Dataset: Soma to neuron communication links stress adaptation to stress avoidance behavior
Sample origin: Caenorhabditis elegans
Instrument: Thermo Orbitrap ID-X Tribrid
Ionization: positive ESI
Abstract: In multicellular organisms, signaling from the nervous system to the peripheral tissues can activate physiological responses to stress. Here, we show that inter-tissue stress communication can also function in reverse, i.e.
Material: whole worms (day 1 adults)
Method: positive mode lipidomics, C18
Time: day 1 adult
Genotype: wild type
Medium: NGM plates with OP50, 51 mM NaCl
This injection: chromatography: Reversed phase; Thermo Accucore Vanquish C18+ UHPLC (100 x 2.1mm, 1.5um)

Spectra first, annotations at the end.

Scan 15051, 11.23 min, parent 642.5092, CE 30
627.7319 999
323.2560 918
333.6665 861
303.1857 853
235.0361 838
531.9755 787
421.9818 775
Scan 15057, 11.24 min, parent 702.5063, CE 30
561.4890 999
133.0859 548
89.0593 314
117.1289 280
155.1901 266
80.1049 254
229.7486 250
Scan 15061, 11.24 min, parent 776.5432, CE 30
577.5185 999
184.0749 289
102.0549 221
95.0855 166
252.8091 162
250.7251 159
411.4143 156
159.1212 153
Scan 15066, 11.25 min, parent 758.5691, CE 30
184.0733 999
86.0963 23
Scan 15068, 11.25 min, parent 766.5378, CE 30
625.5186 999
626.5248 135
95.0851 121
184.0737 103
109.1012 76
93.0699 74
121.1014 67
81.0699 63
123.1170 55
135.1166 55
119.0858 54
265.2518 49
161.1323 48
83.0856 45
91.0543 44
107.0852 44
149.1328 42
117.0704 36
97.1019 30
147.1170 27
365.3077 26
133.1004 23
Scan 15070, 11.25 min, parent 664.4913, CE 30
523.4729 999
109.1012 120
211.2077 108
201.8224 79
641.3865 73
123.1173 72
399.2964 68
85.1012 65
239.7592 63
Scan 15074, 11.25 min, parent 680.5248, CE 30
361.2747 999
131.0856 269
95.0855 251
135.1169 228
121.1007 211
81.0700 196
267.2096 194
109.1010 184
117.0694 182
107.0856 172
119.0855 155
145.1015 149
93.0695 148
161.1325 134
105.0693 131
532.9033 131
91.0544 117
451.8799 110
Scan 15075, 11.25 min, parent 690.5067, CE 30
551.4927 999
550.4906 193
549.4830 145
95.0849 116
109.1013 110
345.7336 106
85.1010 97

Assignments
15051 (642.5092): Unknown.
15057 (702.5063): Composition C43H69NNaO5+; not identified further. Another ion of the same compound would help confirm this. (p = 0.98).
Annotated peaks: m/z 561.4890 C39H63NO+•
15061 (776.5432): C41H79NO10P+; most likely C41H78NO10P as [M+H]+. No structure assigned. Likely class: Glycerophospholipids.
Annotated peaks: m/z 95.0855 C7H11+; m/z 102.0549 C4H8NO2+; m/z 184.0749 C12H10NO+; m/z 577.5185 C37H69O4+
15066 (758.5691): [M+H]+ of PC 34:2, C42H80NO8P. (p = 0.99).
Annotated peaks: m/z 184.0733 C5H15NO4P+
15068 (766.5378): Composition C43H77NO8P+; not identified further. Likely class: Glycerophospholipids. (p = 0.99).
Annotated peaks: m/z 81.0699 C6H9+; m/z 83.0856 C6H11+; m/z 91.0543 C7H7+; m/z 93.0699 C7H9+; m/z 95.0851 C7H11+; m/z 107.0852 C8H11+; m/z 109.1012 C8H13+; m/z 119.0858 C9H11+; m/z 121.1014 C9H13+; m/z 123.1170 C9H15+; m/z 135.1166 C10H15+; m/z 149.1328 C11H17+; m/z 161.1323 C12H17+; m/z 184.0737 C5H15NO4P+; m/z 265.2518 C18H33O+; m/z 625.5186 C41H69O4+
15070 (664.4913): Fragments are those of a phosphatidylethanolamine. Mass fits PE 30:0, C35H70NO8P, as [M+H]+. Only the total of carbons and double bonds is known.
Annotated peaks: m/z 85.1012 C6H13+; m/z 109.1012 C8H13+; m/z 123.1173 C9H15+
15074 (680.5248): Composition C43H70NO5+; not identified further.
Annotated peaks: m/z 81.0700 C6H9+; m/z 91.0544 C7H7+; m/z 93.0695 C7H9+; m/z 95.0855 C7H11+; m/z 105.0693 C8H9+; m/z 107.0856 C8H11+; m/z 109.1010 C8H13+; m/z 117.0694 C9H9+; m/z 119.0855 C9H11+; m/z 121.1007 C9H13+; m/z 131.0856 C10H11+; m/z 135.1169 C10H15+; m/z 145.1015 C11H13+; m/z 161.1325 C12H17+; m/z 267.2096 C20H27+; m/z 361.2747 C26H35N+•
15075 (690.5067): Composition C37H73NO8P+; not identified further. Likely class: Glycerophospholipids. (p = 0.99).
Annotated peaks: m/z 85.1010 C6H13+; m/z 95.0849 C7H11+; m/z 109.1013 C8H13+
